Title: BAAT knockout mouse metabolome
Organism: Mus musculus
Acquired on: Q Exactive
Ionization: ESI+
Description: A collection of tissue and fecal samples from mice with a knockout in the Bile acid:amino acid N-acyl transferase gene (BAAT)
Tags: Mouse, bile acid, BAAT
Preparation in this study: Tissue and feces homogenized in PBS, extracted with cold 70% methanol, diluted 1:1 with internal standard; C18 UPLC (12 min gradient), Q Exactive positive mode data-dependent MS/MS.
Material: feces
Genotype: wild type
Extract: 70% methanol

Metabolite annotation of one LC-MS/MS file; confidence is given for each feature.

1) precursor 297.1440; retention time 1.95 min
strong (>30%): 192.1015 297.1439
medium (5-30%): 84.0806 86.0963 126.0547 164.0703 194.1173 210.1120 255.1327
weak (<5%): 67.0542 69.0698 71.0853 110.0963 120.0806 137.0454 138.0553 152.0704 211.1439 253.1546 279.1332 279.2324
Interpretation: Likely formula C14H20N2O5 ([M+H]+, ion C14H21N2O5+). Class: Carboxylic acids and derivatives.
Peak assignments: 69.0698: C5H9+; 84.0806: C5H10N+; 86.0963: C5H12N+; 126.0547: C6H8NO2+; 164.0703: C9H10NO2+; 192.1015: C11H14NO2+; 194.1173: C11H16NO2+; 210.1120: C11H16NO3+ (loss of C3H5NO2); 253.1546: C13H21N2O3+ (loss of CO2); 255.1327: C12H19N2O4+ (loss of C2H2O); 297.1439: C14H21N2O5+ precursor
Candidates for C14H20N2O5 [M+H]+, with the chance of each: CC(=O)NC(CCCCn1cc(O)c(=O)cc1C)C(=O)O (in silico) 0.07; CC(=O)NC(CCCCn1ccc(=O)c(O)c1C)C(=O)O (in silico) 0.05; CC(=O)NC(CCCCNCC(=O)c1ccco1)C(=O)O (in silico) 0.04; not listed 0.84

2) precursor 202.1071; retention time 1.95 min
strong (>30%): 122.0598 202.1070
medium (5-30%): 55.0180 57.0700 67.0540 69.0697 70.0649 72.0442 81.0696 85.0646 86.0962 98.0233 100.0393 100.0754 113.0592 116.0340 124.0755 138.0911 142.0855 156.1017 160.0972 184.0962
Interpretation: Composition C9H16NO4+; not identified further.
Peak assignments: 55.0180: C3H3O+; 57.0700: C4H9+; 67.0540: C5H7+; 69.0697: C5H9+; 70.0649: C4H8N+; 72.0442: C3H6NO+; 81.0696: C6H9+; 85.0646: C5H9O+; 86.0962: C5H12N+; 98.0233: C4H4NO2+; 100.0393: C4H6NO2+; 100.0754: C5H10NO+; 113.0592: C6H9O2+ (loss of C3H7NO2); 116.0340: C4H6NO3+ (loss of C5H10O); 122.0598: C7H8NO+ (loss of C2H8O3); 124.0755: C7H10NO+ (loss of C2H6O3); 138.0911: C8H12NO+ (loss of CH2O2 + H2O); 142.0855: C7H12NO2+ (loss of C2H4O2); 156.1017: C8H14NO2+ (loss of CH2O2); 160.0972: C7H14NO3+ (loss of C2H2O); 184.0962: C9H14NO3+ (loss of H2O); 202.1070: C9H16NO4+ precursor

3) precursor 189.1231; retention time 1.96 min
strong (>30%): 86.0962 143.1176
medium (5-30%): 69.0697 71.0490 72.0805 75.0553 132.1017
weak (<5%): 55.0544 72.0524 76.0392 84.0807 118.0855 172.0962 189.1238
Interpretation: Likely formula C8H16N2O3 ([M+H]+, ion C8H17N2O3+). Class: Carboxylic acids and derivatives.
Peak assignments: 69.0697: C5H9+; 71.0490: C4H7O+; 72.0805: C4H10N+; 75.0553: C2H7N2O+; 86.0962: C5H12N+; 132.1017: C6H14NO2+ (loss of C2H3NO); 143.1176: C7H15N2O+ (loss of CH2O2); 189.1238: C8H17N2O3+ precursor
Candidates for C8H16N2O3 [M+H]+, with the chance of each: Gly-Ile, CCC(C)C(NC(=O)CN)C(=O)O 0.15; Gly-Leu, CC(C)CC(NC(=O)CN)C(=O)O 0.12; not listed 0.73
